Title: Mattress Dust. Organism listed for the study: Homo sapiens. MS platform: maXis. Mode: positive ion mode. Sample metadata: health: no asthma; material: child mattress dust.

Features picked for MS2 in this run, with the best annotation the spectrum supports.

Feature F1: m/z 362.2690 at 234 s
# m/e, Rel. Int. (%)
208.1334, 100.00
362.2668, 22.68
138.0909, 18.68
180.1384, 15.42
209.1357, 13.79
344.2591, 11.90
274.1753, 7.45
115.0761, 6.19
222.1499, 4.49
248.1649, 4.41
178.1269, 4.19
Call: The ion is C22H36NO3+. Confidence 0.99.
Assigned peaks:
115.0761: C6H11O2+
138.0909: C8H12NO+
180.1384: C11H18NO+
208.1334: C12H18NO2+
222.1499: C13H20NO2+
248.1649: C15H22NO2+
344.2591: C22H34NO2+ (H2O lost)
362.2668: C22H36NO3+ (precursor)

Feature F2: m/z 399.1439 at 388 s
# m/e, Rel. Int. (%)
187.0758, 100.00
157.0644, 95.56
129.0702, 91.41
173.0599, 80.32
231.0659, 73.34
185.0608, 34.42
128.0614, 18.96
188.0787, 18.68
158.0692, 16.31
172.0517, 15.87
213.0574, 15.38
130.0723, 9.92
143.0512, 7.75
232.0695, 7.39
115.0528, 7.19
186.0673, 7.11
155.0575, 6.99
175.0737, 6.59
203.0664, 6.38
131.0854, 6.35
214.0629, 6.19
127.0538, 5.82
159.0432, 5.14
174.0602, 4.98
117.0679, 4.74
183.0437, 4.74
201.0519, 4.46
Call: [M+H]+, C22H22O7, O(C)c1cc(C2c3cc4c(cc3CC3COC(=O)C32)OCO4)cc(OC)c1OC, Deoxypodophyllotoxin [level 2].
Assigned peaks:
115.0528: C9H7+
117.0679: C9H9+
127.0538: C10H7+
129.0702: C10H9+
131.0854: C10H11+
157.0644: C11H9O+
159.0432: C10H7O2+
173.0599: C11H9O2+
175.0737: C11H11O2+
183.0437: C12H7O2+
185.0608: C12H9O2+
187.0758: C12H11O2+
231.0659: C13H11O4+ (piece *C1c2cc3c(cc2CC2COC(=O)C21)OCO3)

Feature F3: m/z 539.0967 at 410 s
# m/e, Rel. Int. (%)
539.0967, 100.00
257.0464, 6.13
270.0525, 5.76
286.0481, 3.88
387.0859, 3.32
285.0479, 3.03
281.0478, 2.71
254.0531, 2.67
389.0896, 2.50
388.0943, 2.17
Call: The ion is C30H19O10+. Class: Flavonoids. Confidence 1.00.
Assigned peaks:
257.0464: C14H9O5+
387.0859: C23H15O6+
539.0967: C30H19O10+ (precursor)

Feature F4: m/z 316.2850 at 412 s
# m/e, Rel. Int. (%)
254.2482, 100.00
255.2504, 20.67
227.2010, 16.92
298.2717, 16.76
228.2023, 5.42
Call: Likely formula C18H37NO3 ([M+H]+, ion C18H38NO3+). Confidence 1.00.
Assigned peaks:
227.2010: C14H27O2+ (C4H11NO lost)
254.2482: C16H32NO+ (C2H6O2 lost)
298.2717: C18H36NO2+ (H2O lost)
Structure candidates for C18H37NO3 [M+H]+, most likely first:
N-ethyl-N-[2-(2-hydroxyethoxy)ethyl]dodecanamide, CCCCCCCCCCCC(=O)N(CC)CCOCCO 0.16
N-[2-(2-hydroxyethoxy)ethyl]tetradecanamide, CCCCCCCCCCCCCC(=O)NCCOCCO 0.05
not listed 0.79

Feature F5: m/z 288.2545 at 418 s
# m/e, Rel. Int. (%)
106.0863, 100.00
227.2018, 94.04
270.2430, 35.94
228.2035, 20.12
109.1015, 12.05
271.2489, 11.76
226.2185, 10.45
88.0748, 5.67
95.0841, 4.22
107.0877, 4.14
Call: Formula C16H33NO3, ion [M+H]+. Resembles Lauryl diethanolamide (CCCCCCCCCCCC(=O)N(CCO)CCO) but not peak for peak; possibly an isomer. Chain, branch and double-bond positions are not determined.
Assigned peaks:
88.0748: C4H10NO+
95.0841: C7H11+
106.0863: C4H12NO2+
109.1015: C8H13+
226.2185: C14H28NO+ (C2H6O2 lost)
227.2018: C14H27O2+ (C2H7NO lost)
270.2430: C16H32NO2+ (H2O lost)

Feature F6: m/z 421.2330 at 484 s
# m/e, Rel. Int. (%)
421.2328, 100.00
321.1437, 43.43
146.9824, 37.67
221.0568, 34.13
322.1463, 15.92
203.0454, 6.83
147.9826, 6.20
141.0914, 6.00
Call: Likely formula C18H39O7P ([M+Na]+, ion C18H39NaO7P+). Confidence 0.99.
Assigned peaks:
141.0914: C8H13O2+
321.1437: C12H27NaO6P+
421.2328: C18H39NaO7P+ (precursor)
Structure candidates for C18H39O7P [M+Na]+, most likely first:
Tri(butoxyethyl)phosphate, CCCCOCCOP(=O)(OCCOCCCC)OCCOCCCC 0.17
not listed 0.83

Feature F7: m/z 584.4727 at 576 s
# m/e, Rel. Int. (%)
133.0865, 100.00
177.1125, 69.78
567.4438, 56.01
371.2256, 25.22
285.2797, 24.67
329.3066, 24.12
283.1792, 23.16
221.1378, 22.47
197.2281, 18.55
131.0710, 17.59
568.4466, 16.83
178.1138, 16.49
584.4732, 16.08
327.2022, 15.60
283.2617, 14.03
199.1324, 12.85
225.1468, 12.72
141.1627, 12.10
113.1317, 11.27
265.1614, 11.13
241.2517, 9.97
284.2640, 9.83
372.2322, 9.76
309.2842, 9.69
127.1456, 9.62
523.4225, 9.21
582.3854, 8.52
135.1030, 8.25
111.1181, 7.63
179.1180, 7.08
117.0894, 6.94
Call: The ion is C30H66NO9+. Class: Organooxygen compounds. Confidence 0.99.
Assigned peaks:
111.1181: C8H15+
113.1317: C8H17+
117.0894: C6H13O2+
131.0710: C6H11O3+
133.0865: C6H13O3+
135.1030: C6H15O3+
141.1627: C10H21+
177.1125: C8H17O4+
197.2281: C14H29+
199.1324: C11H19O3+
221.1378: C10H21O5+
225.1468: C13H21O3+
241.2517: C16H33O+
283.2617: C18H35O2+
285.2797: C18H37O2+
327.2022: C14H31O8+
371.2256: C16H35O9+
523.4225: C28H59O8+ (C2H7NO lost)
567.4438: C30H63O9+ (NH3 lost)
584.4732: C30H66NO9+ (precursor)
